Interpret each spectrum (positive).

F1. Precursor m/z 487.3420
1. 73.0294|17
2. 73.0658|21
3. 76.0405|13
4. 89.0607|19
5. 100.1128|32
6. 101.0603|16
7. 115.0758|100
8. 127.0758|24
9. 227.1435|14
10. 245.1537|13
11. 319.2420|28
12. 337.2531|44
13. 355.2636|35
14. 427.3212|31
The ion is C30H47O5+. Confidence 0.99. Eluted at 812 s.

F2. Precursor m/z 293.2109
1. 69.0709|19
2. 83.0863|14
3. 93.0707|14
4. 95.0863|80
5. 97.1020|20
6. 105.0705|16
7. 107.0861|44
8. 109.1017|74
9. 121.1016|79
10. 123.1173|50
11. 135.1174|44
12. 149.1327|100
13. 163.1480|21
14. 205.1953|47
The ion is C18H29O3+. Confidence 1.00. Eluted at 812 s.

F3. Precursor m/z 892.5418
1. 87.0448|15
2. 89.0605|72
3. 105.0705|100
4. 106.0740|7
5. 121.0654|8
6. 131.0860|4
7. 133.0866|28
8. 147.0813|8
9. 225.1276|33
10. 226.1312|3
Likely formula C48H74O14 ([M+NH4]+, ion C48H78NO14+). Likely class: Benzene and substituted derivatives. Confidence 0.95. Eluted at 812 s.
Candidates for C48H74O14 [M+NH4]+, with the chance of each: CC(c1ccccc1)c1ccc(OCCOCCOCCOCCOCCOCCOCCOCCOCCOCCOCCOCCOCCO)c(C(C)c2ccccc2)c1 0.30; not listed 0.70

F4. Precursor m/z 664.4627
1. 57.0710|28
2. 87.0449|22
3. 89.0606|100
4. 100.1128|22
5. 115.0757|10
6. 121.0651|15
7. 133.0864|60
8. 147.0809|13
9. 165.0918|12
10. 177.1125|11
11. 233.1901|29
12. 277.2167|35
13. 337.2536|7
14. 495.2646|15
The ion is C34H66NO11+. Confidence 1.00. Eluted at 813 s.

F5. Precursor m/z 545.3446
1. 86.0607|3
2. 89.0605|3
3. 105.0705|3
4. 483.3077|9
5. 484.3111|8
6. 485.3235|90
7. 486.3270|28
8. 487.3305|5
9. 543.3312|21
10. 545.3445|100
Likely formula C30H50O7 ([M+Na]+, ion C30H50NaO7+). Likely class: Steroids and steroid derivatives. Confidence 0.94. Eluted at 814 s.

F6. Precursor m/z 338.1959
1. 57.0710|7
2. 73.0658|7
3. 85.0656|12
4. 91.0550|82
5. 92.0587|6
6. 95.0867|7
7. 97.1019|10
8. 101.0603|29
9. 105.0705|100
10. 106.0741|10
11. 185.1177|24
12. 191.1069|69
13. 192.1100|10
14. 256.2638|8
Likely formula C18H24O5 ([M+NH4]+, ion C18H28NO5+). Confidence 0.97. Eluted at 817 s.

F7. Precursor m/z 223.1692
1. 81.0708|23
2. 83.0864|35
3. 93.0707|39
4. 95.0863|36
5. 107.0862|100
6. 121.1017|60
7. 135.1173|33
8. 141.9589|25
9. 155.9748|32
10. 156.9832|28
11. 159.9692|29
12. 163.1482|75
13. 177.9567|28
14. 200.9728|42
The ion is C14H23O2+. Confidence 1.00. Eluted at 819 s.
Candidates for C14H22O2 [M+H]+, with the chance of each: COC(=O)C1CCCC2C1=CCCC2(C)C 0.05; COC(=O)C1CC2(C(C)C)C=CC1(C)CC2 0.04; COC(=O)C1CCC2C(=CCCC2(C)C)C1 0.03; not listed 0.88

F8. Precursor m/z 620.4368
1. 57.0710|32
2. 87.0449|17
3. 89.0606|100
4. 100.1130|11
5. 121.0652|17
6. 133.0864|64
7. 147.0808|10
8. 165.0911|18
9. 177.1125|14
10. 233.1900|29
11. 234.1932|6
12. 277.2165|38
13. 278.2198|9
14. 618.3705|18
The ion is C32H62NO10+. Confidence 1.00. Eluted at 821 s.

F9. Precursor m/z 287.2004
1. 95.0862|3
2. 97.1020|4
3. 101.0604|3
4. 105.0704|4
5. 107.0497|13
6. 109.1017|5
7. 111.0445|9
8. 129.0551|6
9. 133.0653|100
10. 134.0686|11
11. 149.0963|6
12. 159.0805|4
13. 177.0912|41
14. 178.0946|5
The ion is C19H27O2+. Confidence 1.00. Eluted at 822 s.

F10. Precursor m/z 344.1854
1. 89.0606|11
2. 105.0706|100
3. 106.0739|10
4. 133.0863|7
Likely formula C20H22O4 ([M+NH4]+, ion C20H26NO4+). Confidence 0.97. Eluted at 826 s.

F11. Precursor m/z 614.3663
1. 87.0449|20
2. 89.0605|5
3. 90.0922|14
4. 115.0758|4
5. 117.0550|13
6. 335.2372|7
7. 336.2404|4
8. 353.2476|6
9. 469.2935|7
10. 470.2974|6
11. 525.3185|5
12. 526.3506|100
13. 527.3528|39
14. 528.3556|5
The ion is C33H53NNaO8+. Likely class: Steroids and steroid derivatives. This ion alone may not settle the call. Confidence 0.96. Eluted at 828 s.

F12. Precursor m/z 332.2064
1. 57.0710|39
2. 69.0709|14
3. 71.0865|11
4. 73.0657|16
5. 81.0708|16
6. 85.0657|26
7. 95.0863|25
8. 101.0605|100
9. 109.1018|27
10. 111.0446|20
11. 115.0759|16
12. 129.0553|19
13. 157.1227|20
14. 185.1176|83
Likely formula C16H26O6 ([M+NH4]+, ion C16H30NO6+). Confidence 0.98. Eluted at 829 s.

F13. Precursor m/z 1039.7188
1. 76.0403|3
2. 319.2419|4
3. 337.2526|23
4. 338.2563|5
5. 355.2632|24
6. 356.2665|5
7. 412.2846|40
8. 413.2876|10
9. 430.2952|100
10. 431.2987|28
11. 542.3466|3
No confident match or formula. Eluted at 830 s.

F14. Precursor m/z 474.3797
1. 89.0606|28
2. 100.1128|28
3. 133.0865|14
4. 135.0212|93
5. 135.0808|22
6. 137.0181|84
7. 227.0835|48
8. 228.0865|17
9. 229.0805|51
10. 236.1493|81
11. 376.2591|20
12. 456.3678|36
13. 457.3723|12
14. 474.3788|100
Lipid: LDGTS 16:0 (C26H51NO6, [M+H]+). Eluted at 830 s.

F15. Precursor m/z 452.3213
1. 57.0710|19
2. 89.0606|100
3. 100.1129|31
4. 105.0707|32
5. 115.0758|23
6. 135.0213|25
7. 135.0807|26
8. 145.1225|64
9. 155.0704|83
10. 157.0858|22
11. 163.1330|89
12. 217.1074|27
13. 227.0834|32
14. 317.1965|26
The ion is C22H46NO8+. Confidence 1.00. Eluted at 831 s.

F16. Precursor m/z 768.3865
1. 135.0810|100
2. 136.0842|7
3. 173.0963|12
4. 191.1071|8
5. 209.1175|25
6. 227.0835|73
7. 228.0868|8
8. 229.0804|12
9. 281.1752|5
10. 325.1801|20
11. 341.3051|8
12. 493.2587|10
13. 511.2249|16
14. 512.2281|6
Unknown. Eluted at 833 s.

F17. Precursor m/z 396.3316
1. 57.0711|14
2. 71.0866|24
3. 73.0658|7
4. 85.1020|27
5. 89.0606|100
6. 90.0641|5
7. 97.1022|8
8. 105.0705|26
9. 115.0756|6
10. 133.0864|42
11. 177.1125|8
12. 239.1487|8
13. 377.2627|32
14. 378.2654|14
Likely formula C20H42O6 ([M+NH4]+, ion C20H46NO6+). Likely class: Organooxygen compounds. Confidence 0.99. Eluted at 836 s.
Candidates for C20H42O6 [M+NH4]+, with the chance of each: 2-[2-[2-[2-(2-decoxyethoxy)ethoxy]ethoxy]ethoxy]ethanol, CCCCCCCCCCOCCOCCOCCOCCOCCO 0.28; CCCCCCC(C)CCOCCOCCOCCOCCOCCO 0.04; CCCCCCCC(C)COCCOCCOCCOCCOCCO 0.04; not listed 0.64

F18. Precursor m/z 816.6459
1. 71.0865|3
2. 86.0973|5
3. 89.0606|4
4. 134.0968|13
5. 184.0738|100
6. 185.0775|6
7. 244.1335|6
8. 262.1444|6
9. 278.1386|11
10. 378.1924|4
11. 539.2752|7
Level 3: PC 38:1 | C46H90NO8P | [M+H]+. Eluted at 837 s.

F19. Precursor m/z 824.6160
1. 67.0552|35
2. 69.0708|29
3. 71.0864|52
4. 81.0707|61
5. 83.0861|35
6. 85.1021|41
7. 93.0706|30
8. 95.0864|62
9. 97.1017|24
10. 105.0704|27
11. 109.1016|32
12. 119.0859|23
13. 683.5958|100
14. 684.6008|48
PE 42:4, C47H86NO8P, [M+H]+; phosphatidylethanolamine by its class-specific fragments. Eluted at 837 s.

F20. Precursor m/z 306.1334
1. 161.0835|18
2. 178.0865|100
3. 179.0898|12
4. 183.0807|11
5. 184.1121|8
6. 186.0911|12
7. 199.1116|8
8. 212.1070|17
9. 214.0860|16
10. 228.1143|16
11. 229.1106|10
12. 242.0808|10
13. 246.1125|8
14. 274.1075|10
Likely formula C16H19NO5 ([M+H]+, ion C16H20NO5+). Confidence 0.90. Eluted at 843 s.

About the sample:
Organism or sample type: Fusarium fujikuroi
MS platform: Q Exactive
Sample: medium: high-nitrogen ICI medium (60 mM NH4NO3); material: culture extract; treatment: conditioned medium of R. solanacearum ΔrmyA mutant (no ralsolamycin)
Dataset: Fusarium
